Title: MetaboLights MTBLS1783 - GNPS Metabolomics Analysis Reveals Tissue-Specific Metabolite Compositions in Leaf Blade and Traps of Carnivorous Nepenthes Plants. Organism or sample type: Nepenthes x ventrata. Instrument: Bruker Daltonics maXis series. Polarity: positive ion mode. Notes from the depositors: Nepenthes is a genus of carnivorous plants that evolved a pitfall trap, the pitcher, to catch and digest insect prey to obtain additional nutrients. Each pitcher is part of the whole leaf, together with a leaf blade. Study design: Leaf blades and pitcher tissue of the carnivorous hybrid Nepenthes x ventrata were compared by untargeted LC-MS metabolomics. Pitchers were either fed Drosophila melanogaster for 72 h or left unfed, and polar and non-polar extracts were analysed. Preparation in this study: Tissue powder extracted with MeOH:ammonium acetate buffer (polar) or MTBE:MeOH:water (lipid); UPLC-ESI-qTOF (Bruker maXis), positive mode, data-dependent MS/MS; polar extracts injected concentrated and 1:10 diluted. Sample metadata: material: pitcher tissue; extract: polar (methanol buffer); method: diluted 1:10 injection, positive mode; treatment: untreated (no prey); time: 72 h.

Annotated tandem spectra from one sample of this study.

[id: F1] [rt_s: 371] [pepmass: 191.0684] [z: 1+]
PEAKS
m=176.046;h=1.000 C10H8O3+•
m=145.065;h=0.568 C10H9O+ loss of CH2O2
m=191.071;h=0.555 precursor
m=147.043;h=0.379 C9H7O2+ loss of C2H4O
m=102.046;h=0.350 C8H6+•
m=173.058;h=0.255 C11H9O2+ loss of H2O
m=91.053;h=0.251 C7H7+ loss of C4H4O3
m=177.051;h=0.236
m=116.059;h=0.215
m=163.074;h=0.179 C10H11O2+ loss of CO
m=155.062;h=0.156
m=115.055;h=0.149 C9H7+ loss of C2H4O3
m=107.051;h=0.139
m=144.057;h=0.116 C10H8O+•
Call: The ion is C11H11O3+.

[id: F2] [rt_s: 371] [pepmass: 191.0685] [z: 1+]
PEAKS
m=176.046;h=1.000 C10H8O3+•
m=191.071;h=0.767 precursor
m=115.054;h=0.657 C9H7+ loss of C2H4O3
m=102.047;h=0.484 C8H6+•
m=173.059;h=0.335 C11H9O2+ loss of H2O
m=145.064;h=0.328 C10H9O+ loss of CH2O2
m=107.048;h=0.309 C7H7O+ loss of C4H4O2
m=147.045;h=0.307
m=121.028;h=0.217 C7H5O2+ loss of C4H6O
m=91.053;h=0.204 C7H7+ loss of C4H4O3
m=116.061;h=0.204 C9H8+•
m=117.071;h=0.202
m=155.061;h=0.144
m=121.064;h=0.120 C8H9O+ loss of C3H2O2
Call: The ion is C11H11O3+.

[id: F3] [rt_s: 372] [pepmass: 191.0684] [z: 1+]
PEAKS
m=191.070;h=1.000 precursor
m=176.046;h=0.882 C10H8O3+•
m=145.064;h=0.472 C10H9O+ loss of CH2O2
m=115.054;h=0.410 C9H7+ loss of C2H4O3
m=102.047;h=0.322 C8H6+•
m=91.054;h=0.276 C7H7+ loss of C4H4O3
m=173.061;h=0.259
m=117.068;h=0.190
m=147.043;h=0.173 C9H7O2+ loss of C2H4O
m=163.076;h=0.173 C10H11O2+ loss of CO
m=116.061;h=0.146 C9H8+•
m=105.044;h=0.140
m=126.047;h=0.136 C10H6+•
m=103.053;h=0.118
Call: The ion is C11H11O3+.

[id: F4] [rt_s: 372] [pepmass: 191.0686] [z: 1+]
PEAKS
m=176.047;h=1.000 C10H8O3+•
m=191.070;h=0.968 precursor
m=102.046;h=0.562 C8H6+•
m=147.043;h=0.442 C9H7O2+ loss of C2H4O
m=115.054;h=0.417 C9H7+ loss of C2H4O3
m=145.065;h=0.385 C10H9O+ loss of CH2O2
m=163.075;h=0.321 C10H11O2+ loss of CO
m=173.060;h=0.320 C11H9O2+ loss of H2O
m=107.048;h=0.306 C7H7O+ loss of C4H4O2
m=91.053;h=0.281 C7H7+ loss of C4H4O3
m=177.051;h=0.222
m=155.059;h=0.206
m=131.048;h=0.184 C9H7O+ loss of C2H4O2
m=103.052;h=0.159
Call: The ion is C11H11O3+.

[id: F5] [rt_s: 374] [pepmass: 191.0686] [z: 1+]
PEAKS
m=176.047;h=1.000 C10H8O3+•
m=191.070;h=0.731 precursor
m=145.064;h=0.430 C10H9O+ loss of CH2O2
m=102.047;h=0.373 C8H6+•
m=173.059;h=0.317 C11H9O2+ loss of H2O
m=115.054;h=0.278 C9H7+ loss of C2H4O3
m=147.044;h=0.268 C9H7O2+ loss of C2H4O
m=91.054;h=0.221 C7H7+ loss of C4H4O3
m=163.075;h=0.199 C10H11O2+ loss of CO
m=107.049;h=0.153 C7H7O+ loss of C4H4O2
m=117.070;h=0.133 C9H9+ loss of C2H2O3
m=177.050;h=0.116
m=155.060;h=0.106
m=77.039;h=0.092 C6H5+ loss of C5H6O3
Call: The ion is C11H11O3+.

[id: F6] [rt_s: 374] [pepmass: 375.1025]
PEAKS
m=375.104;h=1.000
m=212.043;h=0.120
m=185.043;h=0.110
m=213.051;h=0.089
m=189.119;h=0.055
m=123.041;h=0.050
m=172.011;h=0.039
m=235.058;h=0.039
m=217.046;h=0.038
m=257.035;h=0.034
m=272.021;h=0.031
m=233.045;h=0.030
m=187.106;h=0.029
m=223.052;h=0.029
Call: Unknown.

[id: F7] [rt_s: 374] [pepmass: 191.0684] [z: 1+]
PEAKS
m=176.046;h=1.000 C10H8O3+•
m=191.070;h=0.917 precursor
m=102.046;h=0.547 C8H6+•
m=145.065;h=0.378 C10H9O+ loss of CH2O2
m=147.044;h=0.296 C9H7O2+ loss of C2H4O
m=163.075;h=0.248 C10H11O2+ loss of CO
m=115.054;h=0.239 C9H7+ loss of C2H4O3
m=91.054;h=0.237 C7H7+ loss of C4H4O3
m=173.060;h=0.227 C11H9O2+ loss of H2O
m=77.038;h=0.214 C6H5+ loss of C5H6O3
m=155.060;h=0.116
m=130.042;h=0.115 C9H6O+•
m=116.061;h=0.104 C9H8+•
m=131.049;h=0.102 C9H7O+ loss of C2H4O2
Call: The ion is C11H11O3+.

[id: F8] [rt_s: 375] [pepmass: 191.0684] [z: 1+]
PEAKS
m=176.046;h=1.000 C10H8O3+•
m=191.070;h=0.793 precursor
m=102.046;h=0.371 C8H6+•
m=145.064;h=0.349 C10H9O+ loss of CH2O2
m=115.054;h=0.296 C9H7+ loss of C2H4O3
m=163.075;h=0.284 C10H11O2+ loss of CO
m=173.059;h=0.255 C11H9O2+ loss of H2O
m=91.054;h=0.214 C7H7+ loss of C4H4O3
m=147.044;h=0.206 C9H7O2+ loss of C2H4O
m=107.049;h=0.175 C7H7O+ loss of C4H4O2
m=131.049;h=0.133 C9H7O+ loss of C2H4O2
m=77.038;h=0.123 C6H5+ loss of C5H6O3
m=130.042;h=0.111 C9H6O+•
m=105.044;h=0.104
Call: The ion is C11H11O3+.

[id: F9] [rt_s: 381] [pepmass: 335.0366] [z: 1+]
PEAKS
m=153.018;h=1.000 C7H5O4+ loss of C8H6O5
m=271.024;h=0.523
m=317.030;h=0.313 C15H9O8+ loss of H2O
m=215.032;h=0.294
m=187.040;h=0.180 C11H7O3+ loss of C4H4O6
m=272.026;h=0.129
m=125.022;h=0.108
m=81.033;h=0.078 C5H5O+
m=188.043;h=0.078
m=154.020;h=0.069
m=243.025;h=0.067
m=83.012;h=0.059 C4H3O2+
m=171.027;h=0.059
m=98.020;h=0.057
Call: Ion C15H11O9+, likely [M+H]+ of C15H10O9; structure open.

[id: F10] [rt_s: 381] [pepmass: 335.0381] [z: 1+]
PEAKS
m=153.018;h=1.000 C7H5O4+ loss of C8H6O5
m=271.023;h=0.658
m=317.028;h=0.290 C15H9O8+ loss of H2O
m=215.036;h=0.178
m=187.036;h=0.156
m=233.006;h=0.104
m=159.045;h=0.097
m=216.039;h=0.094
m=154.021;h=0.090
m=187.004;h=0.088
m=169.013;h=0.085 C7H5O5+ loss of C8H6O4
m=272.022;h=0.082
m=97.028;h=0.080 C5H5O2+
m=289.035;h=0.070 C14H9O7+ loss of CH2O2
Call: Ion C15H11O9+, likely [M+H]+ of C15H10O9; structure open.

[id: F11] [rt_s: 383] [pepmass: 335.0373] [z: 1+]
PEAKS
m=153.018;h=1.000 C7H5O4+ loss of C8H6O5
m=271.022;h=0.455
m=317.028;h=0.211 C15H9O8+ loss of H2O
m=215.033;h=0.193 C12H7O4+ loss of C3H4O5
m=187.038;h=0.147 C11H7O3+ loss of C4H4O6
m=97.028;h=0.109 C5H5O2+
m=181.012;h=0.102 C8H5O5+ loss of C7H6O4
m=127.038;h=0.094
m=154.021;h=0.069
m=243.025;h=0.061
m=272.026;h=0.059
m=131.049;h=0.048 C9H7O+
m=216.039;h=0.044
m=79.018;h=0.042 C5H3O+
Call: Ion C15H11O9+, likely [M+H]+ of C15H10O9; structure open.

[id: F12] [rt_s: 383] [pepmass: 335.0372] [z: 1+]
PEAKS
m=153.018;h=1.000 C7H5O4+ loss of C8H6O5
m=271.025;h=0.489
m=215.034;h=0.166 C12H7O4+ loss of C3H4O5
m=317.028;h=0.152 C15H9O8+ loss of H2O
m=187.039;h=0.112 C11H7O3+ loss of C4H4O6
m=154.022;h=0.104
m=97.027;h=0.087 C5H5O2+
m=127.038;h=0.074
m=243.028;h=0.072 C13H7O5+ loss of C2H4O4
m=131.049;h=0.061 C9H7O+
m=272.025;h=0.061
m=125.023;h=0.051 C6H5O3+
m=68.995;h=0.047
m=155.021;h=0.046
Call: Ion C15H11O9+, likely [M+H]+ of C15H10O9; structure open.

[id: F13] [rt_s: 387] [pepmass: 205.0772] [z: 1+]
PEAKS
m=164.041;h=1.000 C8H8N2S+•
m=106.065;h=0.397 C7H8N+ loss of C4H5NS
m=163.033;h=0.237 C8H7N2S+ loss of C3H6
m=165.042;h=0.116
m=79.054;h=0.086 C6H7+ loss of C5H6N2S
m=66.034;h=0.080 C4H4N+ loss of C7H9NS
m=131.059;h=0.050 C8H7N2+ loss of C3H6S
m=107.885;h=0.047
m=72.938;h=0.046
m=130.054;h=0.046
m=166.030;h=0.046
m=78.045;h=0.045
m=105.058;h=0.045
m=104.049;h=0.044 C7H6N+ loss of C4H7NS
Call: Ion C11H13N2S+, likely [M+H]+ of C11H12N2S; structure open.
Possible structures for C11H12N2S [M+H]+ (probability): 6-methyl-2-prop-2-enylsulfanyl-1H-benzimidazole, C=CCSc1nc2ccc(C)cc2[nH]1 (0.21) | 4-methyl-2-prop-2-enylsulfanyl-1H-benzimidazole, C=CCSc1nc2c(C)cccc2[nH]1 (0.04) | not listed (0.75)

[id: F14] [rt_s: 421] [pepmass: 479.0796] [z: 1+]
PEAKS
m=303.050;h=1.000 C15H11O7+ loss of C6H8O6
m=304.056;h=0.203 C15H12O7+•
m=327.092;h=0.180
m=159.027;h=0.152 C6H7O5+
m=305.057;h=0.095
m=274.048;h=0.082
m=327.149;h=0.080
m=257.048;h=0.070
m=113.027;h=0.042
Call: Quercetin-3-O-glucuronide, O=C(O)C1OC(Oc2c(-c3ccc(O)c(O)c3)oc3cc(O)cc(O)c3c2=O)C(O)C(O)C1O or a close isomer (C21H18O13, [M+H]+). Class: Flavonoids.
Possible structures for C21H18O13 [M+H]+ (probability): Quercetin-3-O-glucuronide, O=C(O)C1OC(Oc2c(-c3ccc(O)c(O)c3)oc3cc(O)cc(O)c3c2=O)C(O)C(O)C1O (0.30) | not listed (0.70)

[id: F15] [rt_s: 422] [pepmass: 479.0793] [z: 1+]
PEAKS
m=303.050;h=1.000 C15H11O7+ loss of C6H8O6
m=113.023;h=0.138 C5H5O3+
m=302.958;h=0.104
m=85.024;h=0.093
m=68.995;h=0.086
m=73.029;h=0.086 C3H5O2+
m=127.038;h=0.080
m=223.075;h=0.075
m=247.065;h=0.075
m=304.056;h=0.062
m=229.047;h=0.060
m=160.991;h=0.058
m=71.012;h=0.048 C3H3O2+
m=215.074;h=0.048
Call: Formula C21H18O13, ion [M+H]+. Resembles Quercetin-3-O-glucuronide (O=C(O)C1OC(Oc2c(-c3ccc(O)c(O)c3)oc3cc(O)cc(O)c3c2=O)C(O)C(O)C1O) but not peak for peak; possibly an isomer.

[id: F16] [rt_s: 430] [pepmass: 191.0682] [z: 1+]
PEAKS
m=191.068;h=1.000 precursor
m=176.045;h=0.632 C10H8O3+•
m=163.075;h=0.495 C10H11O2+ loss of CO
m=102.046;h=0.483 C8H6+•
m=121.064;h=0.471 C8H9O+ loss of C3H2O2
m=115.054;h=0.412 C9H7+ loss of C2H4O3
m=145.065;h=0.386 C10H9O+ loss of CH2O2
m=173.058;h=0.376 C11H9O2+ loss of H2O
m=147.045;h=0.335 C9H7O2+ loss of C2H4O
m=91.054;h=0.309 C7H7+ loss of C4H4O3
m=130.042;h=0.226 C9H6O+•
m=105.043;h=0.198
m=177.053;h=0.190 C10H9O3+ loss of CH2
m=77.038;h=0.162 C6H5+ loss of C5H6O3
Call: The ion is C11H11O3+.

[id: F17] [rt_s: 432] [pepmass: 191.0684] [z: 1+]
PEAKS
m=191.071;h=1.000 precursor
m=121.065;h=0.780 C8H9O+ loss of C3H2O2
m=176.046;h=0.723 C10H8O3+•
m=102.047;h=0.538 C8H6+•
m=147.043;h=0.537 C9H7O2+ loss of C2H4O
m=115.054;h=0.509 C9H7+ loss of C2H4O3
m=145.066;h=0.433
m=91.054;h=0.298 C7H7+ loss of C4H4O3
m=77.038;h=0.272 C6H5+ loss of C5H6O3
m=135.079;h=0.266 C9H11O+ loss of C2O2
m=163.076;h=0.227 C10H11O2+ loss of CO
m=105.045;h=0.153
m=173.061;h=0.150
m=149.060;h=0.148 C9H9O2+ loss of C2H2O
Call: The ion is C11H11O3+.

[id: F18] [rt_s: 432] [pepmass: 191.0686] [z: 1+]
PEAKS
m=191.069;h=1.000 precursor
m=176.047;h=0.728 C10H8O3+•
m=121.064;h=0.409 C8H9O+ loss of C3H2O2
m=145.065;h=0.406 C10H9O+ loss of CH2O2
m=115.054;h=0.343 C9H7+ loss of C2H4O3
m=91.054;h=0.333 C7H7+ loss of C4H4O3
m=163.076;h=0.292 C10H11O2+ loss of CO
m=173.060;h=0.240 C11H9O2+ loss of H2O
m=102.045;h=0.198 C8H6+•
m=105.045;h=0.146
m=77.038;h=0.136 C6H5+ loss of C5H6O3
m=135.081;h=0.136 C9H11O+ loss of C2O2
m=149.061;h=0.131
m=117.069;h=0.119 C9H9+ loss of C2H2O3
Call: The ion is C11H11O3+.

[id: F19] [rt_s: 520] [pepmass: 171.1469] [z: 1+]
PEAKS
m=46.065;h=1.000 C2H8N+ loss of C7H11NO
m=72.045;h=0.669 C3H6NO+ loss of C6H13N
m=55.054;h=0.509 C4H7+ loss of C5H12N2O
m=89.071;h=0.274 C3H9N2O+ loss of C6H10
m=83.085;h=0.152 C6H11+ loss of C3H8N2O
m=58.047;h=0.108
m=84.092;h=0.108
m=148.975;h=0.099
m=171.148;h=0.095 precursor
m=92.051;h=0.060
m=154.007;h=0.049
Call: Ion C9H19N2O+, likely [M+H]+ of C9H18N2O; structure open. Class: Organic carbonic acids and derivatives.
Possible structures for C9H18N2O [M+H]+ (probability): 3-Cyclohexyl-1,1-dimethylurea, CN(C)C(=O)NC1CCCCC1 (0.38) | not listed (0.62)

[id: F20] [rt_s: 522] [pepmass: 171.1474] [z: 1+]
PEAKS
m=72.044;h=1.000 C3H6NO+ loss of C6H13N
m=46.065;h=0.722 C2H8N+ loss of C7H11NO
m=83.086;h=0.437 C6H11+ loss of C3H8N2O
m=89.071;h=0.433 C3H9N2O+ loss of C6H10
m=55.054;h=0.304 C4H7+ loss of C5H12N2O
m=111.080;h=0.087 C7H11O+ loss of C2H8N2
m=73.048;h=0.085
m=107.951;h=0.085
m=118.941;h=0.083
m=112.069;h=0.081
m=72.073;h=0.079
m=125.962;h=0.079
m=57.034;h=0.078 C3H5O+ loss of C6H14N2
m=72.947;h=0.076
Call: Ion C9H19N2O+, likely [M+H]+ of C9H18N2O; structure open. Class: Organic carbonic acids and derivatives.
Possible structures for C9H18N2O [M+H]+ (probability): 3-Cyclohexyl-1,1-dimethylurea, CN(C)C(=O)NC1CCCCC1 (0.37) | not listed (0.63)

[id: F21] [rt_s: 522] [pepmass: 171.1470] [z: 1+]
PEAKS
m=72.045;h=1.000 C3H6NO+ loss of C6H13N
m=46.065;h=0.719 C2H8N+ loss of C7H11NO
m=55.054;h=0.337 C4H7+ loss of C5H12N2O
m=89.072;h=0.315
m=83.085;h=0.276 C6H11+ loss of C3H8N2O
m=86.019;h=0.075
m=100.952;h=0.072
m=99.005;h=0.069
m=71.938;h=0.063
m=130.018;h=0.059
m=72.935;h=0.055
Call: Ion C9H19N2O+, likely [M+H]+ of C9H18N2O; structure open. Class: Organic carbonic acids and derivatives.
Possible structures for C9H18N2O [M+H]+ (probability): 3-Cyclohexyl-1,1-dimethylurea, CN(C)C(=O)NC1CCCCC1 (0.38) | not listed (0.62)

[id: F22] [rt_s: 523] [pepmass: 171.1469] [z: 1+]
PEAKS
m=46.065;h=1.000 C2H8N+ loss of C7H11NO
m=72.045;h=0.971 C3H6NO+ loss of C6H13N
m=89.071;h=0.574 C3H9N2O+ loss of C6H10
m=171.147;h=0.364 precursor
m=55.055;h=0.244 C4H7+ loss of C5H12N2O
m=83.087;h=0.223
m=55.045;h=0.122
m=71.061;h=0.087 C3H7N2+ loss of C6H12O
m=125.962;h=0.068
m=92.052;h=0.066
m=100.942;h=0.047
Call: Ion C9H19N2O+, likely [M+H]+ of C9H18N2O; structure open. Class: Organic carbonic acids and derivatives.
Possible structures for C9H18N2O [M+H]+ (probability): 3-Cyclohexyl-1,1-dimethylurea, CN(C)C(=O)NC1CCCCC1 (0.38) | not listed (0.62)

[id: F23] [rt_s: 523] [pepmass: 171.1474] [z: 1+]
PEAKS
m=46.065;h=1.000 C2H8N+ loss of C7H11NO
m=72.045;h=0.592 C3H6NO+ loss of C6H13N
m=89.071;h=0.377 C3H9N2O+ loss of C6H10
m=171.148;h=0.263 precursor
m=83.087;h=0.231
m=55.053;h=0.128 C4H7+ loss of C5H12N2O
m=116.987;h=0.086
m=73.055;h=0.068
m=148.976;h=0.061
m=71.929;h=0.058
m=89.940;h=0.053
m=102.952;h=0.041
m=148.020;h=0.041
m=78.998;h=0.034
Call: Ion C9H19N2O+, likely [M+H]+ of C9H18N2O; structure open.
Possible structures for C9H18N2O [M+H]+ (probability): 3-Cyclohexyl-1,1-dimethylurea, CN(C)C(=O)NC1CCCCC1 (0.38) | not listed (0.62)

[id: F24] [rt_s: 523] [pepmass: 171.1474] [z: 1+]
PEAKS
m=46.065;h=1.000 C2H8N+ loss of C7H11NO
m=72.045;h=0.866 C3H6NO+ loss of C6H13N
m=89.071;h=0.463 C3H9N2O+ loss of C6H10
m=55.055;h=0.233 C4H7+ loss of C5H12N2O
m=171.148;h=0.193 precursor
m=83.085;h=0.173 C6H11+ (*C1CCCCC1)
m=130.006;h=0.117
m=47.068;h=0.068
m=130.964;h=0.061
m=56.056;h=0.060
m=90.948;h=0.060
m=125.059;h=0.053
m=128.952;h=0.040
Call: Best structure, with high confidence: 3-Cyclohexyl-1,1-dimethylurea, CN(C)C(=O)NC1CCCCC1 (C9H18N2O, [M+H]+). Class: Organic carbonic acids and derivatives.
Possible structures for C9H18N2O [M+H]+ (probability): 3-Cyclohexyl-1,1-dimethylurea, CN(C)C(=O)NC1CCCCC1 (0.91) | not listed (0.09)

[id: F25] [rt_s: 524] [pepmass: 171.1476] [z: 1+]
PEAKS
m=46.065;h=1.000 C2H8N+ loss of C7H11NO
m=72.045;h=0.877 C3H6NO+ loss of C6H13N
m=89.071;h=0.597 C3H9N2O+ loss of C6H10
m=55.055;h=0.250 C4H7+ loss of C5H12N2O
m=83.086;h=0.182 C6H11+ loss of C3H8N2O
m=171.149;h=0.123 precursor
m=69.070;h=0.106 C5H9+ loss of C4H10N2O
m=73.047;h=0.104
m=57.036;h=0.079
m=148.992;h=0.079
m=55.036;h=0.060
m=90.947;h=0.058
m=88.962;h=0.054
m=56.010;h=0.046
Call: Ion C9H19N2O+, likely [M+H]+ of C9H18N2O; structure open. Class: Organic carbonic acids and derivatives.
Possible structures for C9H18N2O [M+H]+ (probability): 3-Cyclohexyl-1,1-dimethylurea, CN(C)C(=O)NC1CCCCC1 (0.38) | not listed (0.62)

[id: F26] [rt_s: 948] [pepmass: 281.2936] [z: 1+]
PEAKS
m=281.293;h=1.000 precursor
m=97.076;h=0.337 C5H9N2+ loss of C13H28
m=84.067;h=0.226
m=159.118;h=0.115
m=98.083;h=0.108
m=69.069;h=0.097 C5H9+
m=134.959;h=0.079
m=167.148;h=0.074
m=168.922;h=0.065
m=111.092;h=0.052 C6H11N2+ loss of C12H26
m=181.173;h=0.041
m=170.973;h=0.038
Call: Ion C18H37N2+, likely [M+H]+ of C18H36N2; structure open.
Possible structures for C18H36N2 [M+H]+ (probability): 2-pentadecyl-4,5-dihydro-1H-imidazole, CCCCCCCCCCCCCCCC1=NCCN1 (0.48) | not listed (0.52)

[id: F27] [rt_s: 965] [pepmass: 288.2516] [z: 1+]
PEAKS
m=106.086;h=1.000 C4H12NO2+ loss of C12H22O
m=88.075;h=0.616 C4H10NO+
m=70.065;h=0.265 C4H8N+
m=227.200;h=0.185 C14H27O2+ loss of C2H7NO
m=57.070;h=0.172 C4H9+
m=107.090;h=0.151
m=45.033;h=0.115
m=129.066;h=0.082
m=270.242;h=0.082 C16H32NO2+ loss of H2O
m=288.251;h=0.063 precursor
m=166.986;h=0.046
m=81.047;h=0.040
m=87.868;h=0.038
Call: Level 2: Lauryl diethanolamide | C16H33NO3 | [M+H]+ | CCCCCCCCCCCC(=O)N(CCO)CCO Chain isomers are possible. Class: Lipids and lipid-like molecules > Fatty Acyls.

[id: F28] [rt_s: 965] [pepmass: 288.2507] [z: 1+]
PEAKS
m=106.086;h=1.000 C4H12NO2+ loss of C12H22O
m=88.077;h=0.489 C4H10NO+
m=227.199;h=0.234 C14H27O2+ loss of C2H7NO
m=57.070;h=0.204 C4H9+
m=75.911;h=0.077
m=82.073;h=0.071
m=67.055;h=0.070 C5H7+
m=74.902;h=0.070
m=227.248;h=0.068
m=95.099;h=0.067
m=101.060;h=0.067
m=86.060;h=0.057
m=264.899;h=0.054
m=58.066;h=0.053
Call: [M+H]+ of C16H33NO3. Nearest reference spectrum Lauryl diethanolamide, CCCCCCCCCCCC(=O)N(CCO)CCO; the fit is partial, so an isomer is as likely. Chain, branch and double-bond positions are not determined. (Lipids and lipid-like molecules > Fatty Acyls)

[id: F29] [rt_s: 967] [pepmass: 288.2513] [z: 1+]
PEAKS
m=106.086;h=1.000 C4H12NO2+ loss of C12H22O
m=88.076;h=0.440 C4H10NO+
m=57.068;h=0.125
m=45.033;h=0.085
m=227.203;h=0.083
m=70.065;h=0.047 C4H8N+
m=83.089;h=0.044
m=94.975;h=0.044
m=270.243;h=0.037 C16H32NO2+ loss of H2O
m=153.127;h=0.034
m=107.092;h=0.032
Call: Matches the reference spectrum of Lauryl diethanolamide. Formula C16H33NO3, ion [M+H]+, structure CCCCCCCCCCCC(=O)N(CCO)CCO. Branching and double-bond position are not determined by this spectrum. Belongs to Lipids and lipid-like molecules > Fatty Acyls.

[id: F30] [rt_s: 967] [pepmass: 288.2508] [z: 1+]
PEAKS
m=88.075;h=1.000 C4H10NO+
m=106.085;h=0.805 C4H12NO2+ loss of C12H22O
m=57.070;h=0.313 C4H9+
m=227.199;h=0.197 C14H27O2+ loss of C2H7NO
m=107.091;h=0.130
m=70.066;h=0.081 C4H8N+
m=106.119;h=0.075
m=82.074;h=0.063
m=217.922;h=0.058
m=81.071;h=0.057
m=228.203;h=0.052
m=183.174;h=0.043
m=87.958;h=0.041
m=288.249;h=0.041
Call: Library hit: Lauryl diethanolamide; C16H33NO3; [M+H]+; C(C)CCCCCCCCCC(=O)N(CCO)CCO. Branching and double-bond position are not determined by this spectrum. Belongs to Lipids and lipid-like molecules / Fatty Acyls.

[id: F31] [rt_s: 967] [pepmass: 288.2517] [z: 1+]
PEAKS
m=106.086;h=1.000 C4H12NO2+ loss of C12H22O
m=88.075;h=0.371 C4H10NO+
m=70.065;h=0.272 C4H8N+
m=227.202;h=0.106 C14H27O2+ loss of C2H7NO
m=89.079;h=0.047
m=57.070;h=0.044 C4H9+
m=83.087;h=0.042 C6H11+
m=96.088;h=0.041
m=55.056;h=0.039
m=67.054;h=0.039 C5H7+
m=270.243;h=0.037 C16H32NO2+ loss of H2O
Call: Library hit: Lauryl diethanolamide; C16H33NO3; [M+H]+; CCCCCCCCCCCC(=O)N(CCO)CCO. The spectrum does not place double bonds or branches.

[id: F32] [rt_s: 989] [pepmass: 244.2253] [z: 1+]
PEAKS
m=62.060;h=1.000 C2H8NO+ loss of C12H22O
m=57.070;h=0.277 C4H9+ loss of C10H21NO2
m=95.083;h=0.170
m=71.086;h=0.152 C5H11+ loss of C9H19NO2
m=63.063;h=0.079
m=81.068;h=0.079
m=227.201;h=0.079 C14H27O2+ loss of NH3
m=244.226;h=0.076 precursor
m=109.101;h=0.064 C8H13+ loss of C6H17NO2
m=55.054;h=0.059 C4H7+ loss of C10H23NO2
m=61.987;h=0.053
m=226.216;h=0.052 C14H28NO+ loss of H2O
m=117.011;h=0.050
m=85.103;h=0.043
Call: Fragments are those of a N-acylethanolamine. Mass fits NAE 12:0, C14H29NO2, as [M+H]+. Branching and the place of the chain on the backbone are not determined.

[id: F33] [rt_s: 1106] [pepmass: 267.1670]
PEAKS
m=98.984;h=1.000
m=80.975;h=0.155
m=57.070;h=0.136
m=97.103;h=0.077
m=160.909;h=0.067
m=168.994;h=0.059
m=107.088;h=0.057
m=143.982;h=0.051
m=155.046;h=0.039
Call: Unassigned.
